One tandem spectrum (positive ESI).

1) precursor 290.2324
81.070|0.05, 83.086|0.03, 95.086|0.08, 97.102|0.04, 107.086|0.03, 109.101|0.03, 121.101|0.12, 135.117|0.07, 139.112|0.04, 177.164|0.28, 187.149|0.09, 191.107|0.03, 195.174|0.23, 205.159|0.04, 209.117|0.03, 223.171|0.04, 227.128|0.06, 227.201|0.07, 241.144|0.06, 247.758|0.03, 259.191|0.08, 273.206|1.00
The ion is C15H32NO4+. Retention 1241 s.
Peak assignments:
81.070 = C6H9+
95.086 = C7H11+
97.102 = C7H13+
121.101 = C9H13+
135.117 = C10H15+
177.164 = C13H21+
187.149 = C14H19+
195.174 = C13H23O+ loss of C2H9NO3
227.201 = C14H27O2+ loss of CH5NO2
259.191 = C14H27O4+ loss of CH5N
273.206 = C15H29O4+ loss of NH3

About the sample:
Source given for the study: environmental samples
Study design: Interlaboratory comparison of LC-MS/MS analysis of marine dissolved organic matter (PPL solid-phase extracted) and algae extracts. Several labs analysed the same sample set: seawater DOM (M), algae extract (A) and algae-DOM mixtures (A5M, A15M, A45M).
Extract: PPL solid-phase extraction
Material: algae extract 15% in marine DOM
Method: laboratory 24
Study: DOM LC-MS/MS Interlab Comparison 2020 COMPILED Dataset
